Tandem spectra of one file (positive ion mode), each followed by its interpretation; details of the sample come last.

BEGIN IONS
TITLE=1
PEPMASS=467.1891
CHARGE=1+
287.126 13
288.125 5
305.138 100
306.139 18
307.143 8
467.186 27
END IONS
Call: Ion C21H32NaO10+, likely [M+Na]+ of C21H32O10; structure open. It comes off at 93 s.
Peak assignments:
- 287.126 C15H20NaO4+
- 467.186 C21H32NaO10+ (precursor)

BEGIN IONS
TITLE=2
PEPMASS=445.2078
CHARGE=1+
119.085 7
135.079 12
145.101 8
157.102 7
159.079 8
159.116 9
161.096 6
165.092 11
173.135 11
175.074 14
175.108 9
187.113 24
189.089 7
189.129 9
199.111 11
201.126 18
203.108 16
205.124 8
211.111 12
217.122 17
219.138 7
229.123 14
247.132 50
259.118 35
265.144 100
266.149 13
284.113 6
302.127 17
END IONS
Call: C21H32O10, [M+H]+: CC(C=CC1(O)C2(C)COC1(C)CC(OC1OC(CO)C(O)C(O)C1O)C2)=CC(=O)O or an isomer (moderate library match). (Lipids and lipid-like molecules / Prenol lipids). It comes off at 117 s.
Peak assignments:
- 119.085 C9H11+
- 135.079 C9H11O+
- 145.101 C11H13+
- 157.102 C12H13+
- 159.079 C11H11O+
- 159.116 C12H15+
- 161.096 C11H13O+
- 175.074 C11H11O2+
- 187.113 C13H15O+
- 189.089 C12H13O2+
- 199.111 C14H15O+
- 201.126 C14H17O+
- 205.124 C13H17O2+
- 211.111 C15H15O+
- 217.122 C14H17O2+
- 229.123 C15H17O2+
- 247.132 C15H19O3+
- 265.144 C15H21O4+

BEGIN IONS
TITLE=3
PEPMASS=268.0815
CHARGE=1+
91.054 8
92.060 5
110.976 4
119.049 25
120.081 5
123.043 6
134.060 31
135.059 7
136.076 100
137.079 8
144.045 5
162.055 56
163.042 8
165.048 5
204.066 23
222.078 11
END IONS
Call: Ion C12H14NO6+, likely [M+H]+ of C12H13NO6; structure open. It comes off at 60 s.
Peak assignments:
- 91.054 C7H7+
- 119.049 C8H7O+
- 120.081 C8H10N+
- 123.043 C7H7O2+
- 134.060 C8H8NO+
- 136.076 C8H10NO+
- 144.045 C9H6NO+
- 162.055 C9H8NO2+
- 204.066 C11H10NO3+
- 222.078 C11H12NO4+
Candidates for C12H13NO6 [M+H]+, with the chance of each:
- O=C(O)CC(=O)NC(Cc1ccc(O)cc1)C(=O)O (in silico): 16%
- other: 84%

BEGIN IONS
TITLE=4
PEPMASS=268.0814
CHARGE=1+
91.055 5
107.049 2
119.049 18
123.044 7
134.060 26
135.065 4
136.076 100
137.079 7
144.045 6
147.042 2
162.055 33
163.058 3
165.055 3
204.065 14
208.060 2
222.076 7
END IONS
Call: Ion C12H14NO6+, likely [M+H]+ of C12H13NO6; structure open. It comes off at 61 s.
Peak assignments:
- 91.055 C7H7+
- 119.049 C8H7O+
- 123.044 C7H7O2+
- 134.060 C8H8NO+
- 136.076 C8H10NO+
- 144.045 C9H6NO+
- 162.055 C9H8NO2+
- 204.065 C11H10NO3+
- 222.076 C11H12NO4+
Candidates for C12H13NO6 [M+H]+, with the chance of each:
- O=C(O)CC(=O)NC(Cc1ccc(O)cc1)C(=O)O (in silico): 16%
- other: 84%

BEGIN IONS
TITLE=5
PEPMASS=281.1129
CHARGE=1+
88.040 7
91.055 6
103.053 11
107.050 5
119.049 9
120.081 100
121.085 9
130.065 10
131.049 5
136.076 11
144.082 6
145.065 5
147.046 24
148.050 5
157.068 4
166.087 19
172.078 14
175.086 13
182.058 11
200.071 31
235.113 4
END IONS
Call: Formula C13H16N2O5, ion [M+H]+. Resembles Asp-Phe (NC(CC(=O)O)C(O)=NC(Cc1ccccc1)C(=O)O) but not peak for peak; possibly an isomer. Class: Organic acids and derivatives / Carboxylic acids and derivatives. It comes off at 71 s.
Peak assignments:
- 88.040 C3H6NO2+
- 91.055 C7H7+
- 103.053 C8H7+
- 107.050 C7H7O+
- 120.081 C8H10N+
- 130.065 C9H8N+
- 131.049 C9H7O+
- 144.082 C10H10N+
- 145.065 C10H9O+
- 166.087 C9H12NO2+
- 175.086 C10H11N2O+
- 182.058 C12H8NO+
- 200.071 C12H10NO2+

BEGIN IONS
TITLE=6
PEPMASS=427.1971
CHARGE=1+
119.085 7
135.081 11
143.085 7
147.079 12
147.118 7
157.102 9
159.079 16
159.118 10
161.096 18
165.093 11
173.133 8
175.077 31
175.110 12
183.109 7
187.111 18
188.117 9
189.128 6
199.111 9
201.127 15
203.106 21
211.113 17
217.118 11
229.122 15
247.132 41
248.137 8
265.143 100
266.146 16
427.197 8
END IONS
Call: Composition C21H31O9+; not identified further. It comes off at 111 s.
Peak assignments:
- 119.085 C9H11+
- 135.081 C9H11O+
- 143.085 C11H11+
- 147.079 C10H11O+
- 147.118 C11H15+
- 157.102 C12H13+
- 159.079 C11H11O+
- 159.118 C12H15+
- 161.096 C11H13O+
- 165.093 C10H13O2+
- 173.133 C13H17+
- 175.077 C11H11O2+
- 175.110 C12H15O+
- 187.111 C13H15O+
- 189.128 C13H17O+
- 199.111 C14H15O+
- 201.127 C14H17O+
- 203.106 C13H15O2+
- 211.113 C15H15O+
- 229.122 C15H17O2+
- 247.132 C15H19O3+
- 265.143 C15H21O4+
- 427.197 C21H31O9+ (precursor)

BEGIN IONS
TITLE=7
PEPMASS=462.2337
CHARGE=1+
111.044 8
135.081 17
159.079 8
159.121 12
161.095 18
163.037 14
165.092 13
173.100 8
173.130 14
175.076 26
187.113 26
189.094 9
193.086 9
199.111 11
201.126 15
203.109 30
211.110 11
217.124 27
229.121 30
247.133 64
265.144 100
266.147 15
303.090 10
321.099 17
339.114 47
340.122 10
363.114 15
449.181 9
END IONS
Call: Composition C21H36NO10+; not identified further. It comes off at 117 s.
Peak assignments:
- 111.044 C6H7O2+
- 135.081 C9H11O+
- 159.079 C11H11O+
- 161.095 C11H13O+
- 163.037 C9H7O3+
- 165.092 C10H13O2+
- 173.130 C13H17+
- 175.076 C11H11O2+
- 187.113 C13H15O+
- 193.086 C11H13O3+
- 199.111 C14H15O+
- 201.126 C14H17O+
- 203.109 C13H15O2+
- 211.110 C15H15O+
- 217.124 C14H17O2+
- 229.121 C15H17O2+
- 247.133 C15H19O3+
- 265.144 C15H21O4+
- 340.122 C12H22NO10+

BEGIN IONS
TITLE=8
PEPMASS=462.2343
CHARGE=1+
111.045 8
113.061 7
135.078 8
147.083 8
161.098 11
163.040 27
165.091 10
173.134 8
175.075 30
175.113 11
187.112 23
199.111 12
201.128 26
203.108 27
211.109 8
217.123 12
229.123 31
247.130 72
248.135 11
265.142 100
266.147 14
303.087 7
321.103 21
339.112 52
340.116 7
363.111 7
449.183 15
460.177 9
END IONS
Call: Composition C21H36NO10+; not identified further. It comes off at 114 s.
Peak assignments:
- 111.045 C6H7O2+
- 113.061 C6H9O2+
- 163.040 C9H7O3+
- 165.091 C10H13O2+
- 173.134 C13H17+
- 175.075 C11H11O2+
- 175.113 C12H15O+
- 187.112 C13H15O+
- 199.111 C14H15O+
- 201.128 C14H17O+
- 203.108 C13H15O2+
- 217.123 C14H17O2+
- 229.123 C15H17O2+
- 247.130 C15H19O3+
- 265.142 C15H21O4+

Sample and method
Source given for the study: food metagenome
Acquired on: maXis
Run details: material: avocado; method: dilution 1x
Data set: GFOP - subsets - Qemistree
